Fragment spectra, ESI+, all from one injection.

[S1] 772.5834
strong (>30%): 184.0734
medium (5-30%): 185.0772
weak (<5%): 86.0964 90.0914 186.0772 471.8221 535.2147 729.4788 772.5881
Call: Ion formula C43H83NO8P+; adduct and structure open. Likely class: Glycerophospholipids.

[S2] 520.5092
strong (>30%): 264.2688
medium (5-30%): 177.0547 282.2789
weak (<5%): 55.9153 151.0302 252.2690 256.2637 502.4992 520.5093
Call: Assigned ions: 282.2789 C18H36NO+, 264.2688 C18H34N+, 252.2690 C17H34N+. [M+H-H2O]+ of Cer 18:1;O2/16:0, C34H67NO3 (rule-based lipid annotation). Double-bond positions are not determined.

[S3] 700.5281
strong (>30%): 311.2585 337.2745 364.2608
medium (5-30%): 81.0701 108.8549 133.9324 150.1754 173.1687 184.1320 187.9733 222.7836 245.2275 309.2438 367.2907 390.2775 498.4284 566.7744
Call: Fragments: 364.2608 C18H39NO4P+, 337.2745 C21H37O3+, 311.2585 C19H35O3+. C39H75NO7P+; most likely C39H74NO7P as [M+H]+. No structure assigned.

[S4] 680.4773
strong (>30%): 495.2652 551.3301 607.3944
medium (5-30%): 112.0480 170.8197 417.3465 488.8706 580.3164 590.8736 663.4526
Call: Unknown.

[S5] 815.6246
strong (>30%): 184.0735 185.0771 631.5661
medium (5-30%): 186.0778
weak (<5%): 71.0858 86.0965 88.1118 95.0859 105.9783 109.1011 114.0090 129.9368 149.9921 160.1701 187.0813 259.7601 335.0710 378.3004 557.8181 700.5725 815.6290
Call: Not annotated.

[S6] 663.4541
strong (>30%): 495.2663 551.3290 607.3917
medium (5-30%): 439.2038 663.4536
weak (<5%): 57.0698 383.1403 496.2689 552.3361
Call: Fragment formulas: 607.3917 C38H56O4P+, 551.3290 C34H48O4P+, 495.2663 C30H40O4P+, 439.2038 C26H32O4P+. Level 2: Tris(2,4-di-tert-butylphenyl)phosphate | C42H63O4P | [M+H]+ | CC(C)(C)c1ccc(OP(=O)(Oc2ccc(C(C)(C)C)cc2C(C)(C)C)Oc2ccc(C(C)(C)C)cc2C(C)(C)C)c(C(C)(C)C)c1 May be an in-source fragment of S4.

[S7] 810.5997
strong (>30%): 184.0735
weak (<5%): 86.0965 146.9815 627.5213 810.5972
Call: Lipid PC 38:4 (C46H84NO8P, [M+H]+); chains and positions are not fixed.

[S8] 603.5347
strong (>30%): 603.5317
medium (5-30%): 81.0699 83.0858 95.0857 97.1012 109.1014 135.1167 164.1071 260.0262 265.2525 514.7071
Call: Fragment formulas: 109.1014 C8H13+, 97.1012 C7H13+, 95.0857 C7H11+, 81.0699 C6H9+. C39H71O4+; most likely C39H72O5 as [M+H-H2O]+. No structure assigned. Likely class: Glycerolipids.

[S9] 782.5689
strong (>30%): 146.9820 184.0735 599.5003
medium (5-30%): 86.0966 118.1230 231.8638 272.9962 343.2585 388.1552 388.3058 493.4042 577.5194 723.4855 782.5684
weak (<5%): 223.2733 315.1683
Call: Assigned ions: 599.5003 C37H68NaO4+, 146.9820 C2H5NaO4P+, 86.0966 C5H12N+. Ion formula C42H82NNaO8P+; adduct and structure open. Likely class: Glycerophospholipids.

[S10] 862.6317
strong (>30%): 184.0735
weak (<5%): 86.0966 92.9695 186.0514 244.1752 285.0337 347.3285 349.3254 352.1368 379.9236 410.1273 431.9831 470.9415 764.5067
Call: Lipid: PC 42:6 (C50H88NO8P, [M+H]+).

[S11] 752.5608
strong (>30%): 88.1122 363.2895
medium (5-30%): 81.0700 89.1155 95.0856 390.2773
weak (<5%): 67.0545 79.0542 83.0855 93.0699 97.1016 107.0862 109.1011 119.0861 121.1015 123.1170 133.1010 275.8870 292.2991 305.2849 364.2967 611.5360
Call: Fragments: 363.2895 C23H39O3+, 88.1122 C5H14N+. Ion formula C43H79NO7P+; adduct and structure open.

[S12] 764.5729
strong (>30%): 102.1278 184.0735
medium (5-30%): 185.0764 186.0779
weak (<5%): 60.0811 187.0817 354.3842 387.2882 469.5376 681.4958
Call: Unassigned.

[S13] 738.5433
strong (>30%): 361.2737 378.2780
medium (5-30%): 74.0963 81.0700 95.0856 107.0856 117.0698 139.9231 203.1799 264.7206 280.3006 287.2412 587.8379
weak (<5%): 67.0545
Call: Fragments: 361.2737 C23H37O3+, 203.1799 C15H23+. Ion formula C42H77NO7P+; adduct and structure open.

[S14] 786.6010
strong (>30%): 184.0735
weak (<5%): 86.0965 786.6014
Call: Ion formula C44H85NO8P+; adduct and structure open.

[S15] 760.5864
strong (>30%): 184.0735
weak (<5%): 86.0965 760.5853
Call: C42H83NO8P+; most likely C42H82NO8P as [M+H]+. No structure assigned.

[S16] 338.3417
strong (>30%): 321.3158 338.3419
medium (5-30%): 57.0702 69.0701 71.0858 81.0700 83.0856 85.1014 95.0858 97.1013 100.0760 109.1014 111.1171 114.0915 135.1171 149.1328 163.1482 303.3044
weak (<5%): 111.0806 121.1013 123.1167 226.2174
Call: Neutral losses: H3N (ammonia) to 321.3158. Lipid FA 22:1 amide (C22H43NO, [M+H]+), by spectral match.

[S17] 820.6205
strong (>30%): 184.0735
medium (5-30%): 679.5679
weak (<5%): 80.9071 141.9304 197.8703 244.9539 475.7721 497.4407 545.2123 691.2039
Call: Peaks explained: 679.5679 C45H75O4+, 184.0735 C5H15NO4P+. [M+H]+ of PC O-40:6, C48H86NO7P (rule-based lipid annotation). Sum composition; the individual chains are not resolved.

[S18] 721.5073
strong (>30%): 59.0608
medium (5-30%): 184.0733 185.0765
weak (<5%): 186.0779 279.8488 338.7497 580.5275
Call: No annotation.

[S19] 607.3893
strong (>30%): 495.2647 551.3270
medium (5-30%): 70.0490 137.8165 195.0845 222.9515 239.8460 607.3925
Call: No confident match or formula.

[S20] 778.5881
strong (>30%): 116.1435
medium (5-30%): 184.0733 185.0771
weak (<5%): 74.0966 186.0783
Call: Not annotated.

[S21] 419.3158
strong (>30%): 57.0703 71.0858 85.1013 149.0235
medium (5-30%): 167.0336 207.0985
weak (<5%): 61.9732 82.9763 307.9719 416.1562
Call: Peaks explained: 149.0235 C8H5O3+, 85.1013 C6H13+, 71.0858 C5H11+. Precursor ion composition C26H43O4+; no structure assigned.

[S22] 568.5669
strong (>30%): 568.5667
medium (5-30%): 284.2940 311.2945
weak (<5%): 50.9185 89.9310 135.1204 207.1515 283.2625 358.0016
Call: Peaks explained: 311.2945 C20H39O2+, 284.2940 C18H38NO+, 283.2625 C18H35O2+. Ion formula C36H74NO3+; adduct and structure open.

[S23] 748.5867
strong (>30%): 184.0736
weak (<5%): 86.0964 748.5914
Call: C41H83NO8P+; most likely C41H82NO8P as [M+H]+. No structure assigned.

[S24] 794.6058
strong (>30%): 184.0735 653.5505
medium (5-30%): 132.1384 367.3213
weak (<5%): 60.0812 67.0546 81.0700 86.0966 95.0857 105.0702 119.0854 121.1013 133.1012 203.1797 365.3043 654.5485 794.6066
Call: Peaks explained: 367.3213 C23H43O3+, 184.0735 C5H15NO4P+, 132.1384 C7H18NO+. [M+H]+ of PC O-38:5, C46H84NO7P (rule-based lipid annotation).

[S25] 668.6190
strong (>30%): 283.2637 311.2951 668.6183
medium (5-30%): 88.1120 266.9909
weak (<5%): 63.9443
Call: Peaks explained: 311.2951 C20H39O2+, 283.2637 C18H35O2+, 88.1120 C5H14N+. Ion formula C41H82NO5+; adduct and structure open.

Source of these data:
Source: Homo sapiens
Mass spectrometer: Thermo Q Exactive Orbitrap
Preparation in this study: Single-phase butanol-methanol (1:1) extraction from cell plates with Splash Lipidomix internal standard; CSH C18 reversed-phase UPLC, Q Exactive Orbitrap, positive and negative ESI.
Sample: strain: LNCaP AI; extract: butanol-methanol (1:1); material: LNCaP AI cells; method: positive polarity, reversed-phase C18; chromatography: Reversed phase; Acquity CSH C18 (100 x 2.1mm, 1.7um)
Study: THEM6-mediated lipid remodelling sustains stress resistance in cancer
